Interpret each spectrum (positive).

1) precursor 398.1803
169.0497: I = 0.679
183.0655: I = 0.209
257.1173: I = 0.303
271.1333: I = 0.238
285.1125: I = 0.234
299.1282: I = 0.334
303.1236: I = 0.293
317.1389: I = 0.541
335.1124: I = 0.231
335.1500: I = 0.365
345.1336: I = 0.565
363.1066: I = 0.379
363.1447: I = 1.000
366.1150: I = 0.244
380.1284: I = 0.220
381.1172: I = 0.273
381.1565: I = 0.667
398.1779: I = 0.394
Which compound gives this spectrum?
Ion C19H28NO8+, likely [M+NH4]+ of C19H24O8; structure open. RT 4.5 min.
Annotated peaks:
169.0497 C8H9O4+
183.0655 C9H11O4+
257.1173 C16H17O3+ (C3H11NO5 lost)
271.1333 C17H19O3+ (C2H9NO5 lost)
285.1125 C17H17O4+ (C2H11NO4 lost)
299.1282 C18H19O4+ (CH9NO4 lost)
303.1236 C17H19O5+ (C2H9NO3 lost)
317.1389 C18H21O5+ (CH7NO3 lost)
335.1124 C17H19O7+ (C2H9NO lost)
335.1500 C18H23O6+ (CH5NO2 lost)
345.1336 C19H21O6+ (2 H2O + NH3 lost)
363.1447 C19H23O7+ (H2O + NH3 lost)
381.1565 C19H25O8+ (NH3 lost)
398.1779 C19H28NO8+ (precursor)

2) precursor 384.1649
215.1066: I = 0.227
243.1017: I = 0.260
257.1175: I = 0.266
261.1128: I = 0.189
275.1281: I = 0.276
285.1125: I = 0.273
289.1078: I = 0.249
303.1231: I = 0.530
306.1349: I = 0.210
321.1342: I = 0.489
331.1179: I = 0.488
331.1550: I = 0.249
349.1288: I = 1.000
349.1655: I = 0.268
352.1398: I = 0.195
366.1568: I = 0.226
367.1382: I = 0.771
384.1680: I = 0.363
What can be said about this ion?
Composition C18H26NO8+; not identified further. RT 4.3 min.
Annotated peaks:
215.1066 C14H15O2+ (C4H11NO6 lost)
243.1017 C15H15O3+ (C3H11NO5 lost)
257.1175 C16H17O3+ (C2H9NO5 lost)
261.1128 C15H17O4+ (C3H9NO4 lost)
275.1281 C16H19O4+ (C2H7NO4 lost)
285.1125 C17H17O4+ (CH9NO4 lost)
289.1078 C16H17O5+ (C2H9NO3 lost)
303.1231 C17H19O5+ (CH7NO3 lost)
306.1349 C16H20NO5+ (C2H6O3 lost)
321.1342 C17H21O6+ (CH5NO2 lost)
331.1179 C18H19O6+ (2 H2O + NH3 lost)
349.1288 C18H21O7+ (H2O + NH3 lost)
352.1398 C17H22NO7+ (CH4O lost)
384.1680 C18H26NO8+ (precursor)

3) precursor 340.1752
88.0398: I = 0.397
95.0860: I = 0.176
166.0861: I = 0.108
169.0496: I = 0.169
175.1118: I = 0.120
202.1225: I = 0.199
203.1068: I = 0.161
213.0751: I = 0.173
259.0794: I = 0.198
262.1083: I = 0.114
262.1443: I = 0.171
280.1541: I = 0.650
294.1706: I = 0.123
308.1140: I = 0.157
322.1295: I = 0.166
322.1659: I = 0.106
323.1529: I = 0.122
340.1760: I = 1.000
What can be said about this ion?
Ion C17H26NO6+, likely [M+H]+ of C17H25NO6; structure open. RT 4.4 min.
Annotated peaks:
88.0398 C3H6NO2+
95.0860 C7H11+
166.0861 C9H12NO2+ (C8H14O4 lost)
169.0496 C8H9O4+ (C9H17NO2 lost)
175.1118 C12H15O+ (C5H11NO5 lost)
202.1225 C13H16NO+ (C4H10O5 lost)
203.1068 C13H15O2+ (C4H11NO4 lost)
262.1083 C14H16NO4+ (C3H10O2 lost)
262.1443 C15H20NO3+ (C2H6O3 lost)
280.1541 C15H22NO4+ (C2H4O2 lost)
294.1706 C16H24NO4+ (CH2O2 lost)
322.1659 C17H24NO5+ (H2O lost)
340.1760 C17H26NO6+ (precursor)

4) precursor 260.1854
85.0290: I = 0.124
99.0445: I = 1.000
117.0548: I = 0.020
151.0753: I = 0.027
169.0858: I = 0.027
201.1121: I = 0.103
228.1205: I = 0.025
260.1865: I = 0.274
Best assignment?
Composition C13H26NO4+; not identified further. RT 4.4 min.
Annotated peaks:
85.0290 C4H5O2+ (C9H21NO2 lost)
99.0445 C5H7O2+ (C8H19NO2 lost)
201.1121 C10H17O4+ (C3H9N lost)
260.1865 C13H26NO4+ (precursor)
Candidates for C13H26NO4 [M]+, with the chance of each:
[4-carboxy-3-(3-methylbutanoyloxy)butyl]-trimethylazanium, CC(C)CC(=O)OC(CC[N+](C)(C)C)CC(=O)O 8%
(4-carboxy-3-pentanoyloxybutyl)-trimethylazanium, CCCCC(=O)OC(CC[N+](C)(C)C)CC(=O)O 5%
not listed 87%

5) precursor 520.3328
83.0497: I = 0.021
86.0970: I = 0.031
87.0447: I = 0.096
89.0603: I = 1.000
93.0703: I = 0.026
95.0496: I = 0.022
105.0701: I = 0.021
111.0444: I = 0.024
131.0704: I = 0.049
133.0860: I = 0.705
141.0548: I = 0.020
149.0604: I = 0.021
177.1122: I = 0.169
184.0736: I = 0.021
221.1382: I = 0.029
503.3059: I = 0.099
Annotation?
Level 3: C22H46O12 | [M+NH4]+ | undecaethylene glycol or isomer | OCCOCCOCCOCCOCCOCCOCCOCCOCCOCCOCCO. Class: Organooxygen compounds. RT 4.3 min.
Annotated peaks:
87.0447 C4H7O2+
89.0603 C4H9O2+
131.0704 C6H11O3+
133.0860 C6H13O3+
177.1122 C8H17O4+
221.1382 C10H21O5+
503.3059 C22H47O12+ (NH3 lost)

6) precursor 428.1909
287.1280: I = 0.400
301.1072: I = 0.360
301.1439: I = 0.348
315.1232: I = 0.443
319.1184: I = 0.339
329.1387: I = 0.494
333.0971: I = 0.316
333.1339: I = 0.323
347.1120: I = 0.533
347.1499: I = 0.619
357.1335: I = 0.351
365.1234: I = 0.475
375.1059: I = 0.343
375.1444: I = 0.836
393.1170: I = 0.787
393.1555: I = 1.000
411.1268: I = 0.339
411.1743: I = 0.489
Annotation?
Unknown. RT 4.4 min.

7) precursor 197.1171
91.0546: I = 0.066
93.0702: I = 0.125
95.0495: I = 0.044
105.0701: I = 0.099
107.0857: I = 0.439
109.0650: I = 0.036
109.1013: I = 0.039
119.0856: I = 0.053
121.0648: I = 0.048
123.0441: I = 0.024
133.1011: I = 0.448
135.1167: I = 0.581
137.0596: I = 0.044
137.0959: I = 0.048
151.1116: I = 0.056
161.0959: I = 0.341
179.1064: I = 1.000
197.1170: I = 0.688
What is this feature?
Neutral formula C11H16O3 ([M+H]+); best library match Loliolide, SMILES CC1(C)CC(O)CC2(C)OC(=O)C=C12. Belongs to Organoheterocyclic compounds / Benzofurans. RT 4.4 min.
Annotated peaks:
91.0546 C7H7+ (C4H10O3 lost)
93.0702 C7H9+ (C4H8O3 lost)
95.0495 C6H7O+ (C5H10O2 lost)
105.0701 C8H9+ (C3H8O3 lost)
107.0857 C8H11+ (C3H6O3 lost)
109.0650 C7H9O+ (C4H8O2 lost)
109.1013 C8H13+ (C3H4O3 lost)
119.0856 C9H11+ (C2H6O3 lost)
121.0648 C8H9O+ (C3H8O2 lost)
123.0441 C7H7O2+ (C4H10O lost)
133.1011 C10H13+ (CH2O2 + H2O lost)
135.1167 C10H15+ (CH2O3 lost)
137.0596 C8H9O2+ (C3H8O lost)
137.0959 C9H13O+ (C2H4O2 lost)
151.1116 C10H15O+ (CH2O2 lost)
161.0959 C11H13O+ (2 H2O lost)
179.1064 C11H15O2+ (H2O lost)
197.1170 C11H17O3+ (precursor)

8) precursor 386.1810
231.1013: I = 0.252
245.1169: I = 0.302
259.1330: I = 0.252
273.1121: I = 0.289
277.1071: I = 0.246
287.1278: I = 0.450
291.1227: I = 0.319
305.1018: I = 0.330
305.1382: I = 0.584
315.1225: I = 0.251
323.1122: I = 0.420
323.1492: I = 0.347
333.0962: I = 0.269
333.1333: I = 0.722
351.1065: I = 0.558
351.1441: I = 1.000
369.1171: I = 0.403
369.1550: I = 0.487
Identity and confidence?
Ion C18H28NO8+, likely [M+NH4]+ of C18H24O8; structure open. RT 4.4 min.
Annotated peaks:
245.1169 C15H17O3+ (C3H11NO5 lost)
259.1330 C16H19O3+ (C2H9NO5 lost)
273.1121 C16H17O4+ (C2H11NO4 lost)
277.1071 C15H17O5+ (C3H11NO3 lost)
287.1278 C17H19O4+ (CH9NO4 lost)
291.1227 C16H19O5+ (C2H9NO3 lost)
305.1018 C16H17O6+ (C2H11NO2 lost)
305.1382 C17H21O5+ (CH7NO3 lost)
315.1225 C18H19O5+ (H9NO3 lost)
323.1122 C16H19O7+ (C2H9NO lost)
323.1492 C17H23O6+ (CH5NO2 lost)
333.1333 C18H21O6+ (2 H2O + NH3 lost)
351.1441 C18H23O7+ (H2O + NH3 lost)
369.1550 C18H25O8+ (NH3 lost)

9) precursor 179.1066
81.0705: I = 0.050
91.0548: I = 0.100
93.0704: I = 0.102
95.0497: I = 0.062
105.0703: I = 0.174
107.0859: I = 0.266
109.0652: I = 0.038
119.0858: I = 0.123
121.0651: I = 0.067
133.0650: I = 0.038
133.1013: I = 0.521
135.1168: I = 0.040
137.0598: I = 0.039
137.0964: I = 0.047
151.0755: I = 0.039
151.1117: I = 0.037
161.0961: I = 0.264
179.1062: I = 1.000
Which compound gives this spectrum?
Composition C11H15O2+; not identified further. RT 4.5 min.
Annotated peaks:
81.0705 C6H9+ (C5H6O2 lost)
91.0548 C7H7+ (C4H8O2 lost)
93.0704 C7H9+ (C4H6O2 lost)
95.0497 C6H7O+ (C5H8O lost)
105.0703 C8H9+ (C3H6O2 lost)
107.0859 C8H11+ (C3H4O2 lost)
109.0652 C7H9O+ (C4H6O lost)
119.0858 C9H11+ (C2H4O2 lost)
121.0651 C8H9O+ (C3H6O lost)
133.0650 C9H9O+ (C2H6O lost)
133.1013 C10H13+ (CH2O2 lost)
135.1168 C10H15+ (CO2 lost)
137.0598 C8H9O2+ (C3H6 lost)
137.0964 C9H13O+ (C2H2O lost)
151.0755 C9H11O2+ (C2H4 lost)
151.1117 C10H15O+ (CO lost)
161.0961 C11H13O+ (H2O lost)
179.1062 C11H15O2+ (precursor)

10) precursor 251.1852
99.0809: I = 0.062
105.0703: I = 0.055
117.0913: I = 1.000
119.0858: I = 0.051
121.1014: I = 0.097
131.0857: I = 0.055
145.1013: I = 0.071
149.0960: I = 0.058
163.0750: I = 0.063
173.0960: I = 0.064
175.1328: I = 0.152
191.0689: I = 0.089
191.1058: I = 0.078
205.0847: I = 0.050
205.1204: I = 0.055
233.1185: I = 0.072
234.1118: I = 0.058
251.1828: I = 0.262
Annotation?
Ion C12H27O5+, likely [M+H]+ of C12H26O5; structure open. Likely class: Organooxygen compounds. RT 4.5 min.
Annotated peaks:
99.0809 C6H11O+ (C6H16O4 lost)
105.0703 C8H9+ (C4H18O5 lost)
117.0913 C6H13O2+ (C6H14O3 lost)
119.0858 C9H11+ (C3H16O5 lost)
121.1014 C9H13+ (C3H14O5 lost)
131.0857 C10H11+ (C2H16O5 lost)
149.0960 C10H13O+ (C2H14O4 lost)
175.1328 C9H19O3+ (C3H8O2 lost)

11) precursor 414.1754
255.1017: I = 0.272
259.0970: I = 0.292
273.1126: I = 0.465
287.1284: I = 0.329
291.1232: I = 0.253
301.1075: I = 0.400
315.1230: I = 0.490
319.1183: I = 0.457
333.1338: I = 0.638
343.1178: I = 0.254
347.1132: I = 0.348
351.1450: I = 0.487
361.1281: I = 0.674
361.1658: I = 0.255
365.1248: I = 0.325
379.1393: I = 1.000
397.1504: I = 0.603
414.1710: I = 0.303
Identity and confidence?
Ion C19H28NO9+, likely [M+NH4]+ of C19H24O9; structure open. RT 4.5 min.
Annotated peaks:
255.1017 C16H15O3+ (C3H13NO6 lost)
273.1126 C16H17O4+ (C3H11NO5 lost)
287.1284 C17H19O4+ (C2H9NO5 lost)
291.1232 C16H19O5+ (C3H9NO4 lost)
301.1075 C17H17O5+ (C2H11NO4 lost)
315.1230 C18H19O5+ (CH9NO4 lost)
319.1183 C17H19O6+ (C2H9NO3 lost)
333.1338 C18H21O6+ (CH7NO3 lost)
343.1178 C19H19O6+ (H9NO3 lost)
347.1132 C18H19O7+ (CH9NO2 lost)
351.1450 C18H23O7+ (CH5NO2 lost)
361.1281 C19H21O7+ (2 H2O + NH3 lost)
365.1248 C18H21O8+ (CH7NO lost)
379.1393 C19H23O8+ (H2O + NH3 lost)
397.1504 C19H25O9+ (NH3 lost)

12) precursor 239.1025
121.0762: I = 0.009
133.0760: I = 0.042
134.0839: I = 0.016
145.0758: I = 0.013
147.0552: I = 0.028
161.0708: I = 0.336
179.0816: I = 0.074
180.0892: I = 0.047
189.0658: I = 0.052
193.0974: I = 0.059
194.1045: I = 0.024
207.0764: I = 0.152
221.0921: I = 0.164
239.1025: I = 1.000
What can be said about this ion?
Ion C11H15N2O4+, likely [M+H]+ of C11H14N2O4; structure open. RT 4.2 min.
Annotated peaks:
133.0760 C8H9N2+ (C3H6O4 lost)
147.0552 C8H7N2O+ (C3H8O3 lost)
161.0708 C9H9N2O+ (C2H6O3 lost)
179.0816 C9H11N2O2+ (C2H4O2 lost)
180.0892 C9H12N2O2+•
189.0658 C10H9N2O2+ (CH6O2 lost)
193.0974 C10H13N2O2+ (CH2O2 lost)
207.0764 C10H11N2O3+ (CH4O lost)
221.0921 C11H13N2O3+ (H2O lost)
239.1025 C11H15N2O4+ (precursor)
Candidates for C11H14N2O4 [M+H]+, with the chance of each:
3-[5-(3-methoxy-3-oxopropyl)pyrazin-2-yl]propanoic acid, COC(=O)CCc1cnc(CCC(=O)O)cn1 17%
not listed 83%

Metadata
Source given for the study: environmental samples
Mass spectrometer: Q Exactive
Preparation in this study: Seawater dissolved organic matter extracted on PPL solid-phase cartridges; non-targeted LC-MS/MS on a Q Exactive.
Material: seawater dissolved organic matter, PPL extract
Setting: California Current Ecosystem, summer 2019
Extract: PPL solid-phase extraction
Project: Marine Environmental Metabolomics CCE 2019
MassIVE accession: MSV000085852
